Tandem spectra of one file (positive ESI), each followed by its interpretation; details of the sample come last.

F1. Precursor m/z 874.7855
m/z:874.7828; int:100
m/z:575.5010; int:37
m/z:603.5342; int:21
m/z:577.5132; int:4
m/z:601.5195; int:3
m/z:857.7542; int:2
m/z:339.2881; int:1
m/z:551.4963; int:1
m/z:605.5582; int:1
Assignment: Lipid: TG 52:3 (C55H100O6, [M+NH4]+). Eluted at 0.1 min.
Annotated peaks: 874.7828: C55H104NO6+ precursor | 857.7542: C55H101O6+ (NH3 lost) | 603.5342: C39H71O4+ | 601.5195: C39H69O4+ | 575.5010: C37H67O4+

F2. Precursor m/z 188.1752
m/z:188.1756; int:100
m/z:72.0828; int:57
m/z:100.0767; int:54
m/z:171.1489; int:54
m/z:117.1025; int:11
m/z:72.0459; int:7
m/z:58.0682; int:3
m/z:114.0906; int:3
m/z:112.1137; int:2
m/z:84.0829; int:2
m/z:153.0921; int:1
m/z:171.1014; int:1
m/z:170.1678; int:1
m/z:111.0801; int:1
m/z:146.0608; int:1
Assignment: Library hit: N1-Acetylspermidine; C9H21N3O; [M+H]+; CC(=O)NCCCNCCCCN. Class: Organic acids and derivatives / Carboximidic acids and derivatives. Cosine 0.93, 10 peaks. Eluted at 0.4 min.
Annotated peaks: 188.1756: C9H22N3O+ precursor | 171.1489: C9H19N2O+ (NH3 lost) | 117.1025: C5H13N2O+ (C4H9N lost) | 114.0906: C6H12NO+ (C3H10N2 lost) | 100.0767: C5H10NO+ (C4H12N2 lost)

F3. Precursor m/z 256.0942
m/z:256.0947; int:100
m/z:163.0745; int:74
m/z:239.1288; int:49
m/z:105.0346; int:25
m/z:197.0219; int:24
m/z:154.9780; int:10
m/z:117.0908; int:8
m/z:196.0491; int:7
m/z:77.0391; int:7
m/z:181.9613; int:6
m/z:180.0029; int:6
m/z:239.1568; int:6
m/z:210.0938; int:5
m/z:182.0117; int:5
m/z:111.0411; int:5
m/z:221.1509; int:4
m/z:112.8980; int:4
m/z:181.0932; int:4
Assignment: Unassigned. Eluted at 0.5 min.

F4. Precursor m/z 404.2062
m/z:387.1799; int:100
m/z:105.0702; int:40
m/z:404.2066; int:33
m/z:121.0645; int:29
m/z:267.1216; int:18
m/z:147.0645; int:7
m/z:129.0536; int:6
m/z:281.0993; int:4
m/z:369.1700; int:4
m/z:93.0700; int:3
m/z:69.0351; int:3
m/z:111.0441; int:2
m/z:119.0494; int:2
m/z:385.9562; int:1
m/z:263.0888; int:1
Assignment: Ion C22H30NO6+, likely [M+NH4]+ of C22H26O6; structure open. Estimated probability 0.99. Eluted at 0.5 min.
Annotated peaks: 404.2066: C22H30NO6+ precursor | 387.1799: C22H27O6+ (NH3 lost) | 267.1216: C14H19O5+ | 147.0645: C6H11O4+ | 129.0536: C6H9O3+ | 121.0645: C8H9O+ | 105.0702: C8H9+
Ranked candidates for C22H26O6 [M+NH4]+: Cc1ccc(C2OC3COC(c4ccc(C)cc4)OC3C(C(O)CO)O2)cc1 (0.47) | Cc1cccc(C2OC3COC(c4cccc(C)c4)OC3C(C(O)CO)O2)c1 (0.06) | Cc1ccccc1C1OC2COC(c3ccccc3C)OC2C(C(O)CO)O1 (0.05) | Cc1ccc(C2OCC(C3OC(c4ccc(C)cc4)OC3C(O)CO)O2)cc1 (0.04) | something else (0.38)

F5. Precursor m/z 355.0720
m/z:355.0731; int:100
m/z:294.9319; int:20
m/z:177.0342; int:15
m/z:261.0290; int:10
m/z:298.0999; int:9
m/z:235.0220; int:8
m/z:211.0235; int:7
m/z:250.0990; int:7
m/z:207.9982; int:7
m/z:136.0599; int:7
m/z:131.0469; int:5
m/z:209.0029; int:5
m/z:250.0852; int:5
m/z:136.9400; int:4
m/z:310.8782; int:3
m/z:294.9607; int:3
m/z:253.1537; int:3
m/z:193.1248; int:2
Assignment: No annotation. Eluted at 0.5 min.

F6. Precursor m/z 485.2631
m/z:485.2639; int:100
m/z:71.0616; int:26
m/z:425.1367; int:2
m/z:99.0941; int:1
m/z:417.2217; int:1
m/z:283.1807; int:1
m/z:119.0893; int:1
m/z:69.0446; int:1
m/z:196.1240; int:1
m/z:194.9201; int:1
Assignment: No annotation. Eluted at 0.6 min.

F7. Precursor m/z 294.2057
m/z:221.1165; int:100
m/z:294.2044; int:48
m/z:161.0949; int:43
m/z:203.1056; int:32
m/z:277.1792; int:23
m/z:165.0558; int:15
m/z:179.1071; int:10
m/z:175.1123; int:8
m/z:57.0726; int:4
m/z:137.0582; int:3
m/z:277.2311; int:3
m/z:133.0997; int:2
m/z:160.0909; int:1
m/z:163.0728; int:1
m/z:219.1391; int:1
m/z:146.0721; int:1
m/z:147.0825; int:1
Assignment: Ion formula C17H28NO3+; adduct and structure open. Likely class: Benzene and substituted derivatives. Estimated probability 1.00. Eluted at 0.9 min.
Annotated peaks: 294.2044: C17H28NO3+ precursor | 277.1792: C17H25O3+ (NH3 lost) | 221.1165: C13H17O3+ (C4H11N lost) | 179.1071: C11H15O2+ | 175.1123: C12H15O+ | 161.0949: C11H13O+

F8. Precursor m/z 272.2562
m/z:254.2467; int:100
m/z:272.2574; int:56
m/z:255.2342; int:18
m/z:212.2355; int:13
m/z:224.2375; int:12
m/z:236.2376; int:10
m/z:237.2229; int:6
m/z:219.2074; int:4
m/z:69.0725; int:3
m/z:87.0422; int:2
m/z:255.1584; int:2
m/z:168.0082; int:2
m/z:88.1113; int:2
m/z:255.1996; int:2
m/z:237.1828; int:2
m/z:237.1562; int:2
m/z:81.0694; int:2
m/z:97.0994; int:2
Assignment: Unknown. Eluted at 1.1 min.

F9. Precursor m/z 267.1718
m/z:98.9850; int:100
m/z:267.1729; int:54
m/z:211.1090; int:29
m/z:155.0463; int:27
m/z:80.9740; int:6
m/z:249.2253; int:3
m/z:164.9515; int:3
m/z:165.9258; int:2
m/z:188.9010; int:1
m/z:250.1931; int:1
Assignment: Tributyl phosphate, CCCCOP(=O)(OCCCC)OCCCC; C12H27O4P, [M+H]+. No standard was run. Likely class: Organic phosphoric acids and derivatives. Estimated probability 0.92. Eluted at 1.1 min.
Annotated peaks: 267.1729: C12H28O4P+ precursor | 211.1090: C8H20O4P+ (C4H8 lost) | 155.0463: C4H12O4P+ | 98.9850: H4O4P+ | 80.9740: H2O3P+
Ranked candidates for C12H27O4P [M+H]+: Tributyl phosphate, CCCCOP(=O)(OCCCC)OCCCC (0.92) | something else (0.08)

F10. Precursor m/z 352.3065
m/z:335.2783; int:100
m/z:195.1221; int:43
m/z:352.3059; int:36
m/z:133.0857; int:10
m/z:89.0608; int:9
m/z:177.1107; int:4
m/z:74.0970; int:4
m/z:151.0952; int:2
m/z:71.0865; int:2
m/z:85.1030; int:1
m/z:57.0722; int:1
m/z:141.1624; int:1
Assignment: Ion C18H42NO5+, likely [M+NH4]+ of C18H38O5; structure open. Likely class: Organooxygen compounds. Estimated probability 0.92. Eluted at 1.2 min.
Annotated peaks: 352.3059: C18H42NO5+ precursor | 335.2783: C18H39O5+ (NH3 lost) | 195.1221: C8H19O5+
Ranked candidates for C18H38O5 [M+NH4]+: 2-[2-[2-(2-decoxyethoxy)ethoxy]ethoxy]ethanol, CCCCCCCCCCOCCOCCOCCOCCO (0.49) | 2-[2-[2-[2-(8-methylnonoxy)ethoxy]ethoxy]ethoxy]ethanol, CC(C)CCCCCCCOCCOCCOCCOCCO (0.04) | something else (0.47)

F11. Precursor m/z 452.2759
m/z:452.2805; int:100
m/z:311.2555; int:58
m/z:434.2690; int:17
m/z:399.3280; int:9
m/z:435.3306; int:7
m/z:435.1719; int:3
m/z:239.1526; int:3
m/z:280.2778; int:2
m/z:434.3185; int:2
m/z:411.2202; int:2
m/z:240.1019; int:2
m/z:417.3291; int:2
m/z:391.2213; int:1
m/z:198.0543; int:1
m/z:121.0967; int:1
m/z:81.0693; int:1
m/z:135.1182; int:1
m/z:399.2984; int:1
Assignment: [M+H]+ of LPE 16:1, C21H42NO7P (rule-based lipid annotation). Eluted at 1.2 min.
Annotated peaks: 452.2805: C21H43NO7P+ precursor | 434.2690: C21H41NO6P+ (H2O lost) | 311.2555: C19H35O3+

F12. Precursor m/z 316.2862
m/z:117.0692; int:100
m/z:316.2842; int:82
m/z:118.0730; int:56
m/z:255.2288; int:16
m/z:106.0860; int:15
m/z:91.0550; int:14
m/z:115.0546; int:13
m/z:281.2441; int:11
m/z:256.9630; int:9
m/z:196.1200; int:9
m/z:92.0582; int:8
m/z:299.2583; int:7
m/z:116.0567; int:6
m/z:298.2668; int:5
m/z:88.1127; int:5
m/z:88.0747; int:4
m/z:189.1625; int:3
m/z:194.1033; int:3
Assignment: Ion formula C18H38NO3+; adduct and structure open. Estimated probability 0.99. Eluted at 1.5 min.
Annotated peaks: 316.2842: C18H38NO3+ precursor | 299.2583: C18H35O3+ (NH3 lost) | 117.0692: C9H9+ | 106.0860: C4H12NO2+ | 91.0550: C7H7+ | 88.1127: C5H14N+ | 88.0747: C4H10NO+

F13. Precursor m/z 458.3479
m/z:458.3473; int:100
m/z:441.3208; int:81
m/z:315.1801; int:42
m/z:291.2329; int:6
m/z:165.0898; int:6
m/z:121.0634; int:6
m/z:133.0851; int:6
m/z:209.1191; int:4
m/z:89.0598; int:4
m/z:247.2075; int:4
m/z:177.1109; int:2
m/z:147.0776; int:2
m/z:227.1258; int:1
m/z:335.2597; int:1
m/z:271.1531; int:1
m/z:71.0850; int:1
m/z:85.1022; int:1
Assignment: Ion C25H48NO6+, likely [M+NH4]+ of C25H44O6; structure open. Likely class: Benzene and substituted derivatives. Estimated probability 0.99. Eluted at 1.5 min.
Annotated peaks: 458.3473: C25H48NO6+ precursor | 441.3208: C25H45O6+ (NH3 lost) | 315.1801: C16H27O6+ | 165.0898: C10H13O2+
Ranked candidates for C25H44O6 [M+NH4]+: CCCCCCC(C)(C)c1ccc(OCCOCCOCCOCCOCCO)cc1 (0.50) | CCCCCCCCCc1ccc(OCCOCCOCCOCCOCCO)cc1 (0.06) | CCC(C)CCC(CC)c1ccc(OCCOCCOCCOCCOCCO)cc1 (0.04) | CCCCCC(C)(CC)c1ccc(OCCOCCOCCOCCOCCO)cc1 (0.04) | something else (0.36)

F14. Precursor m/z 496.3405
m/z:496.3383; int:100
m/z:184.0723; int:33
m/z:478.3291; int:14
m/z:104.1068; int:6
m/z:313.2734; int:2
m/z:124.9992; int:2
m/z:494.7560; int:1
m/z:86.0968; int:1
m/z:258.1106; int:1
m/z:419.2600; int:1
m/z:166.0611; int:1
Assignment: [M+H]+ of LPC 16:0, C24H50NO7P (rule-based lipid annotation). Eluted at 1.6 min.
Annotated peaks: 496.3383: C24H51NO7P+ precursor | 478.3291: C24H49NO6P+ (H2O lost) | 313.2734: C19H37O3+ | 184.0723: C5H15NO4P+ | 124.9992: C2H6O4P+ | 104.1068: C5H14NO+

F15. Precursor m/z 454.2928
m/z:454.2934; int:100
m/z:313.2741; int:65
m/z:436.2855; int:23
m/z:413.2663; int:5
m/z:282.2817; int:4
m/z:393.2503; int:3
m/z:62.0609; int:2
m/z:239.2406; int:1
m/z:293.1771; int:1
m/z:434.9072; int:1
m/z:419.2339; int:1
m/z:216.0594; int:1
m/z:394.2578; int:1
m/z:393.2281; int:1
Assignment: Fragments are those of a lysophosphatidylethanolamine. Mass fits LPE 16:0, C21H44NO7P, as [M+H]+. The spectrum gives chain length, not branching or attachment site. Eluted at 1.6 min.
Annotated peaks: 454.2934: C21H45NO7P+ precursor | 413.2663: C19H42O7P+ (C2H3N lost) | 313.2741: C19H37O3+

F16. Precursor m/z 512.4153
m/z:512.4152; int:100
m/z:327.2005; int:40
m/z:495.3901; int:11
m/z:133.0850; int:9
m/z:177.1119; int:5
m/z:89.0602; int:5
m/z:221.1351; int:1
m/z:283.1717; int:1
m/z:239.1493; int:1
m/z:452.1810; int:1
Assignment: Ion C26H58NO8+, likely [M+NH4]+ of C26H54O8; structure open. Likely class: Organooxygen compounds. Estimated probability 0.97. Eluted at 1.6 min.
Annotated peaks: 512.4152: C26H58NO8+ precursor | 495.3901: C26H55O8+ (NH3 lost) | 327.2005: C14H31O8+ | 177.1119: C8H17O4+ | 133.0850: C6H13O3+ | 89.0602: C4H9O2+
Ranked candidates for C26H54O8 [M+NH4]+: Dodecylheptaglycol, CCCCCCCCCCCCOCCOCCOCCOCCOCCOCCOCCO (0.18) | CCCCCCCCCCC(C)OCCOCCOCCOCCOCCOCCOCCO (in silico) (0.07) | CCCCCCCC(CCCC)OCCOCCOCCOCCOCCOCCOCCO (0.06) | something else (0.69)

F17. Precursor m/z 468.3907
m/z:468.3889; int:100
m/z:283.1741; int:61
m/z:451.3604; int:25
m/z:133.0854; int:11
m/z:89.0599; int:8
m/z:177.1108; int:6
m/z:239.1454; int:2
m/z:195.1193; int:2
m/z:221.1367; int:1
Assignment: Ion C24H54NO7+, likely [M+NH4]+ of C24H50O7; structure open. Likely class: Organooxygen compounds. Estimated probability 0.98. Eluted at 1.7 min.
Annotated peaks: 468.3889: C24H54NO7+ precursor | 451.3604: C24H51O7+ (NH3 lost) | 283.1741: C12H27O7+
Ranked candidates for C24H50O7 [M+NH4]+: Hexaethylene glycol monododecyl ether, CCCCCCCCCCCCOCCOCCOCCOCCOCCOCCO (0.45) | CCCCCCCCCCC(C)OCCOCCOCCOCCOCCOCCO (in silico) (0.04) | CCCCCCCC(CCCC)OCCOCCOCCOCCOCCOCCO (0.03) | something else (0.48)

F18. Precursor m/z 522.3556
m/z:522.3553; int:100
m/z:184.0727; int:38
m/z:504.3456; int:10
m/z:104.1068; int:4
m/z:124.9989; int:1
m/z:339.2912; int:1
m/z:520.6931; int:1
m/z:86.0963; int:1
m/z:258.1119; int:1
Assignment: LPC 18:1, C26H52NO7P, [M+H]+; lysophosphatidylcholine by its class-specific fragments. Eluted at 1.7 min.
Annotated peaks: 522.3553: C26H53NO7P+ precursor | 504.3456: C26H51NO6P+ (H2O lost) | 184.0727: C5H15NO4P+ | 104.1068: C5H14NO+

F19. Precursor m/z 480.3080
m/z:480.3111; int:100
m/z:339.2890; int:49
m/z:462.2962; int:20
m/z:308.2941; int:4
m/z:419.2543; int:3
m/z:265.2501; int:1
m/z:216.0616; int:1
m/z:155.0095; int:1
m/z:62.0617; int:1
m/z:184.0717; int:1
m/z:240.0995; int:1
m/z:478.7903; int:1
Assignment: Level 3: LPE 18:1 | C23H46NO7P | [M+H]+. Eluted at 1.9 min.
Annotated peaks: 480.3111: C23H47NO7P+ precursor | 462.2962: C23H45NO6P+ (H2O lost) | 419.2543: C21H40O6P+ (C2H7NO lost) | 339.2890: C21H39O3+ | 308.2941: C20H38NO+

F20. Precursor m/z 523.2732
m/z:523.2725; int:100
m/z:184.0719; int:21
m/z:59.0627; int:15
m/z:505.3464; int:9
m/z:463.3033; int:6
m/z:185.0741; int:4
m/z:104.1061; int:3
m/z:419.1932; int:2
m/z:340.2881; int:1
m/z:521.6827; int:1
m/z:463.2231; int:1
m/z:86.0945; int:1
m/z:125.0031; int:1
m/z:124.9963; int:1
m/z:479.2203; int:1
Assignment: Unassigned. Eluted at 1.9 min.

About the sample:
Organism or sample type: Homo sapiens
Study design: Lipidomics of HuH-7_Lok liver cell lines with stable overexpression or shRNA knockdown of NAFLD-associated genes such as PNPLA3, GCKR, PPP1R3B and TM6SF2. All cells were loaded with oleate-BSA before collection. The design compares modified lines with vector or non-targeting controls.
Sample metadata: strain: HuH-7_Lok; material: HuH-7_Lok liver cell line cells; treatment: BSA-oleate; genotype: PPP1R3B knockdown (shRNA); medium: delipidated serum DMEM; dose: 200 µM oleate for 24 h
Title: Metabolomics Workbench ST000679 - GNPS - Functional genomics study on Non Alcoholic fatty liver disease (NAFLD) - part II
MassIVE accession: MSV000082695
